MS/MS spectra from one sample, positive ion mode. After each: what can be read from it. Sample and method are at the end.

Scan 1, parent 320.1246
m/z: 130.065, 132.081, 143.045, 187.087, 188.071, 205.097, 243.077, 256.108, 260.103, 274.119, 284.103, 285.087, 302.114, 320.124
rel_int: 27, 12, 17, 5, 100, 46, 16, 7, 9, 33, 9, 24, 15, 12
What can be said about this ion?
Ion formula C15H18N3O5+; adduct and structure open. Likely class: Carboxylic acids and derivatives. (p = 1.00). Elutes at 112 s.
Assigned peaks: 130.065: C9H8N+; 132.081: C9H10N+; 143.045: C5H7N2O3+; 187.087: C11H11N2O+; 188.071: C11H10NO2+; 205.097: C11H13N2O2+; 243.077: C13H11N2O3+ (loss of C2H7NO2); 256.108: C14H14N3O2+ (loss of CH2O2 + H2O); 260.103: C13H14N3O3+ (loss of C2H4O2); 274.119: C14H16N3O3+ (loss of CH2O2); 284.103: C15H14N3O3+ (loss of 2 H2O); 285.087: C15H13N2O4+ (loss of H2O + NH3); 302.114: C15H16N3O4+ (loss of H2O); 320.124: C15H18N3O5+ (precursor)

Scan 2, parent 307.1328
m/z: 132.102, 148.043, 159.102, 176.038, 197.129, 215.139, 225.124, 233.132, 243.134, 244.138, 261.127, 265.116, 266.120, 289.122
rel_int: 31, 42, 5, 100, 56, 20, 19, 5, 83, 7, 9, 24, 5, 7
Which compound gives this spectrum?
Ion C12H23N2O5S+, likely [M+H]+ of C12H22N2O5S; structure open. Likely class: Carboxylic acids and derivatives. (p = 0.99). Elutes at 117 s.
Assigned peaks: 132.102: C6H14NO2+; 148.043: C5H10NO2S+; 159.102: C8H15O3+; 176.038: C6H10NO3S+; 197.129: C10H17N2O2+; 215.139: C10H19N2O3+ (loss of C2H4O2S); 225.124: C11H17N2O3+ (loss of CH6O2S); 233.132: C10H21N2O2S+ (loss of C2H2O3); 243.134: C11H19N2O4+ (loss of CH4OS); 261.127: C11H21N2O3S+ (loss of CH2O2); 289.122: C12H21N2O4S+ (loss of H2O)

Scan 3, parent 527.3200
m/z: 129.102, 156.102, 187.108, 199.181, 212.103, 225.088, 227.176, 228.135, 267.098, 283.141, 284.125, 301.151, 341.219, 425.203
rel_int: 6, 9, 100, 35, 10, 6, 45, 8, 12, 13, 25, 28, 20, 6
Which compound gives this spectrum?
Ion C24H43N6O7+, likely [M+H]+ of C24H42N6O7; structure open. Likely class: Polypeptides. (p = 0.97). Elutes at 122 s.
Assigned peaks: 129.102: C6H13N2O+; 156.102: C8H14NO2+; 187.108: C8H15N2O3+; 199.181: C11H23N2O+; 212.103: C9H14N3O3+; 227.176: C12H23N2O2+; 228.135: C10H18N3O3+; 283.141: C12H19N4O4+; 284.125: C12H18N3O5+; 301.151: C12H21N4O5+; 341.219: C16H29N4O4+; 425.203: C19H29N4O7+

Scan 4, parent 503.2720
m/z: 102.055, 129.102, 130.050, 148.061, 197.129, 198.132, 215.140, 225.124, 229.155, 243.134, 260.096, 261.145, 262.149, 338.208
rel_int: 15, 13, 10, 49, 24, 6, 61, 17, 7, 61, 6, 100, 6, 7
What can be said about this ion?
Ion C22H39N4O9+, likely [M+H]+ of C22H38N4O9; structure open. (p = 0.99). Elutes at 124 s.
Assigned peaks: 102.055: C4H8NO2+; 129.102: C6H13N2O+; 130.050: C5H8NO3+; 148.061: C5H10NO4+; 197.129: C10H17N2O2+; 215.140: C10H19N2O3+; 225.124: C11H17N2O3+; 229.155: C11H21N2O3+; 243.134: C11H19N2O4+; 261.145: C11H21N2O5+; 338.208: C17H28N3O4+

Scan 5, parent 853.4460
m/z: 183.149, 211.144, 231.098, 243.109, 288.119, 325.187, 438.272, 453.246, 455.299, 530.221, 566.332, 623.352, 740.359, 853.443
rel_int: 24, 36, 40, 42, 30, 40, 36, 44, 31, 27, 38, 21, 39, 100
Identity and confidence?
Unassigned. Elutes at 125 s.

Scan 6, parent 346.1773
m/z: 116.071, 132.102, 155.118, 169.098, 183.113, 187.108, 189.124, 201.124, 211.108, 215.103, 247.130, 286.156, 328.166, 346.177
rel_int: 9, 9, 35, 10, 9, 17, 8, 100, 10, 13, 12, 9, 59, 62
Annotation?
Ion C18H24N3O4+, likely [M+H]+ of C18H23N3O4; structure open. Likely class: Carboxylic acids and derivatives. (p = 0.93). Elutes at 125 s.
Assigned peaks: 116.071: C5H10NO2+; 132.102: C6H14NO2+; 155.118: C8H15N2O+; 169.098: C8H13N2O2+; 183.113: C9H15N2O2+; 187.108: C8H15N2O3+; 189.124: C8H17N2O3+; 201.124: C9H17N2O3+; 211.108: C10H15N2O3+; 215.103: C9H15N2O4+; 286.156: C16H20N3O2+ (loss of C2H4O2); 328.166: C18H22N3O3+ (loss of H2O); 346.177: C18H24N3O4+ (precursor)

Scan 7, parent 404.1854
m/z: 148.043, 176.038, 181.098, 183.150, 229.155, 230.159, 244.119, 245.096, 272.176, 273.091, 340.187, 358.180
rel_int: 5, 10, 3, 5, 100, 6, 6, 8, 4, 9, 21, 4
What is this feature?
Ion C17H30N3O6S+, likely [M+H]+ of C17H29N3O6S; structure open. (p = 0.98). Elutes at 131 s.
Structure candidates for C17H29N3O6S [M+H]+, most likely first: 7% CCC(C)C(NC(=O)C1CCCN1C(=O)C(CCS(C)=O)NC=O)C(=O)O (in silico); 5% CC(C)CC(NC(=O)C1CCCN1C(=O)C(CCS(C)=O)NC=O)C(=O)O (in silico); 88% something else
Assigned peaks: 148.043: C5H10NO2S+; 176.038: C6H10NO3S+; 183.150: C10H19N2O+; 229.155: C11H21N2O3+; 244.119: C11H18NO5+; 245.096: C10H17N2O3S+; 273.091: C11H17N2O4S+; 340.187: C16H26N3O5+ (loss of CH4OS); 358.180: C16H28N3O4S+ (loss of CH2O2)

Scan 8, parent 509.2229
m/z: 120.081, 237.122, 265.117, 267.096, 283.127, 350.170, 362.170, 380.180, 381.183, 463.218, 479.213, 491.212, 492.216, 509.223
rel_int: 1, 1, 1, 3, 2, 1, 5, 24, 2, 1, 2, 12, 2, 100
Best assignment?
Ion C21H34N4NaO9+, likely [M+Na]+ of C21H34N4O9; structure open. Likely class: Polypeptides. (p = 0.99). Elutes at 134 s.
Assigned peaks: 120.081: C8H10N+; 237.122: C10H18N2NaO3+; 265.117: C11H18N2NaO4+; 267.096: C10H16N2NaO5+; 283.127: C11H20N2NaO5+; 380.180: C16H27N3NaO6+; 463.218: C20H32N4NaO7+ (loss of CH2O2); 479.213: C20H32N4NaO8+ (loss of CH2O); 491.212: C21H32N4NaO8+ (loss of H2O); 509.223: C21H34N4NaO9+ (precursor)

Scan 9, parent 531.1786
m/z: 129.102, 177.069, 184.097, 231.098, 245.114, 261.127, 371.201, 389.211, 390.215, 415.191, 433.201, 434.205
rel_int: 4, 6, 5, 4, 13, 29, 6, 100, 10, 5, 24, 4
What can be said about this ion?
No confident match or formula. Elutes at 134 s.

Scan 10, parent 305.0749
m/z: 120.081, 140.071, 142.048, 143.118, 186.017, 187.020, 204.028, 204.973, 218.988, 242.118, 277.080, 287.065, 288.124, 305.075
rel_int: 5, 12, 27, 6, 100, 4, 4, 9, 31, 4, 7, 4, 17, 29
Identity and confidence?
Ion C12H14N2NaO6+, likely [M+Na]+ of C12H14N2O6; structure open. Likely class: Benzene and substituted derivatives. This ion alone may not settle the call. (p = 0.92). Elutes at 137 s.
Assigned peaks: 120.081: C8H10N+; 140.071: C7H10NO2+; 142.048: C4H9NNaO3+; 186.017: C8H5NNaO3+; 277.080: C11H14N2NaO5+ (loss of CO); 287.065: C12H12N2NaO5+ (loss of H2O); 305.075: C12H14N2NaO6+ (precursor)

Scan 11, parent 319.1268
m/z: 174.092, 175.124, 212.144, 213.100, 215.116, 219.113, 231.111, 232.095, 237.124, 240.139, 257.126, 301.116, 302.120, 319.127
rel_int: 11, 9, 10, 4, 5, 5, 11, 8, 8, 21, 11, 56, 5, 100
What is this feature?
Ion C14H20N2NaO5+, likely [M+Na]+ of C14H20N2O5; structure open. (p = 0.96). Elutes at 137 s.
Structure candidates for C14H20N2O5 [M+Na]+, most likely first: 9% CC(=O)NC(CCCCn1c(C=O)ccc1CO)C(=O)O (in silico); 4% CC=CC1CC(C(=O)O)N2C(=O)CC(O)C(NC(C)=O)C12; 87% something else
Assigned peaks: 174.092: C11H12NO+; 175.124: C11H15N2+; 213.100: C11H14N2NaO+; 215.116: C11H16N2NaO+; 219.113: C12H15N2O2+; 231.111: C11H16N2NaO2+ (loss of C3H4O3); 232.095: C11H15NNaO3+ (loss of C3H5NO2); 237.124: C12H17N2O3+ (loss of C2H3NaO2); 257.126: C13H18N2NaO2+ (loss of CH2O3); 301.116: C14H18N2NaO4+ (loss of H2O); 319.127: C14H20N2NaO5+ (precursor)

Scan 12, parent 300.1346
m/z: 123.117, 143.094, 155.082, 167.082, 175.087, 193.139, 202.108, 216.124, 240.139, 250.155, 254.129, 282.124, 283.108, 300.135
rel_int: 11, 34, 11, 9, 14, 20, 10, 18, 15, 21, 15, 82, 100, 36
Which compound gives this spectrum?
Ion C16H18N3O3+, likely [M+H]+ of C16H17N3O3; structure open. (p = 0.93). Elutes at 137 s.
Structure candidates for C16H17N3O3 [M+H]+, most likely first: 29% O=C1C2CC3(O)c4ccccc4NC3N2C(=O)C2CCCN12; 71% something else
Assigned peaks: 155.082: C7H11N2O2+; 167.082: C8H11N2O2+; 175.087: C10H11N2O+; 254.129: C15H16N3O+ (loss of CH2O2); 282.124: C16H16N3O2+ (loss of H2O); 283.108: C16H15N2O3+ (loss of NH3); 300.135: C16H18N3O3+ (precursor)

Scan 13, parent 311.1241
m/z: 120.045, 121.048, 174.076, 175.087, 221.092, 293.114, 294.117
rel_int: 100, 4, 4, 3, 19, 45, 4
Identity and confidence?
Ion formula probably C14H19N2O6+. (p = 0.58). Elutes at 150 s.
Assigned peaks: 120.045: C7H6NO+; 174.076: C7H12NO4+; 221.092: C11H13N2O3+ (loss of C3H6O3); 293.114: C14H17N2O5+ (loss of H2O)

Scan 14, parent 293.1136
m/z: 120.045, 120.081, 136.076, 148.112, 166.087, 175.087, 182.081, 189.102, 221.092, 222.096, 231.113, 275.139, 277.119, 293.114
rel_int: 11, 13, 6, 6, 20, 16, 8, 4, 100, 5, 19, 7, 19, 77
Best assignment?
Ion formula probably C14H17N2O5+. (p = 0.84). Elutes at 151 s.
Assigned peaks: 120.045: C7H6NO+; 120.081: C8H10N+; 136.076: C8H10NO+; 148.112: C10H14N+; 166.087: C9H12NO2+; 175.087: C10H11N2O+; 182.081: C9H12NO3+; 221.092: C11H13N2O3+ (loss of C3H4O2); 231.113: C13H15N2O2+ (loss of CH2O3); 293.114: C14H17N2O5+ (precursor)

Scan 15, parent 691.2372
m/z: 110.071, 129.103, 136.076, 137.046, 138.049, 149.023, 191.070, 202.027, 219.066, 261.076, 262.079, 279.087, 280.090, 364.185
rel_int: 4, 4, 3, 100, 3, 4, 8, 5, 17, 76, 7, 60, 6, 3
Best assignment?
No confident match or formula. Elutes at 153 s.

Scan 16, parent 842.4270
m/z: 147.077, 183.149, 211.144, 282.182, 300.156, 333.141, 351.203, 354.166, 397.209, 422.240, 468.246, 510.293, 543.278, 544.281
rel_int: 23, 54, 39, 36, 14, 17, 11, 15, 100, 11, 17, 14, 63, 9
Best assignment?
No confident match or formula. Elutes at 155 s.

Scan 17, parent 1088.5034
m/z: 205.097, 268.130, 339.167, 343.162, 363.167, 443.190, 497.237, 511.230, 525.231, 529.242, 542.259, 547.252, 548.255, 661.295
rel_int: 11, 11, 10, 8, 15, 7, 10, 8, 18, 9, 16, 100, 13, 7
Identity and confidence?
Not annotated. Elutes at 159 s.

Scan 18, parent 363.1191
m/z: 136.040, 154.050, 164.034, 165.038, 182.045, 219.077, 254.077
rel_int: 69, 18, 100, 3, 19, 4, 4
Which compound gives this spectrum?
Ion formula C17H19N2O7+; adduct and structure open. This ion alone may not settle the call. (p = 0.95). Elutes at 160 s.
Assigned peaks: 136.040: C7H6NO2+; 154.050: C7H8NO3+; 164.034: C8H6NO3+; 182.045: C8H8NO4+

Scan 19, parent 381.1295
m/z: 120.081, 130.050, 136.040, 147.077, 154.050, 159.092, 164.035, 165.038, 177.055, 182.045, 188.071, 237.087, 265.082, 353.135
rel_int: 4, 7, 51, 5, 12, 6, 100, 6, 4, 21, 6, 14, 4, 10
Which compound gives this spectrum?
Ion C17H21N2O8+, likely [M+H]+ of C17H20N2O8; structure open. Likely class: Benzene and substituted derivatives. (p = 0.93). Elutes at 160 s.
Structure candidates for C17H20N2O8 [M+H]+, most likely first: 11% CC1OC(=O)C(NC(=O)c2cccc(NC=O)c2O)C(C)OC(=O)CC1O (in silico); 89% something else
Assigned peaks: 120.081: C8H10N+; 130.050: C5H8NO3+; 136.040: C7H6NO2+; 147.077: C5H11N2O3+; 154.050: C7H8NO3+; 159.092: C10H11N2+; 164.035: C8H6NO3+; 182.045: C8H8NO4+; 188.071: C11H10NO2+; 237.087: C11H13N2O4+; 265.082: C12H13N2O5+; 353.135: C16H21N2O7+ (loss of CO)

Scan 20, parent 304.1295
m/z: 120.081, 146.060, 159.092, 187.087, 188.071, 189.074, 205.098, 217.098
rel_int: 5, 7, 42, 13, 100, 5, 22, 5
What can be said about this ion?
Ion C15H18N3O4+, likely [M+H]+ of C15H17N3O4; structure open. Likely class: Carboxylic acids and derivatives. (p = 0.96). Elutes at 161 s.
Structure candidates for C15H17N3O4 [M+H]+, most likely first: 18% CC(=O)NCC(=O)NC(Cc1c[nH]c2ccccc12)C(=O)O (in silico); 82% something else
Assigned peaks: 120.081: C8H10N+; 146.060: C9H8NO+; 159.092: C10H11N2+; 187.087: C11H11N2O+; 188.071: C11H10NO2+; 205.098: C11H13N2O2+ (loss of C4H5NO2); 217.098: C12H13N2O2+ (loss of C3H5NO2)

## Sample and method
Species: Streptomyces sp.
Acquired on: Q Exactive
Medium: ISP-2 agar
Extract: methanol
Method: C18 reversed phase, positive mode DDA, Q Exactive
Time: 14 days
Material: culture extract
Title: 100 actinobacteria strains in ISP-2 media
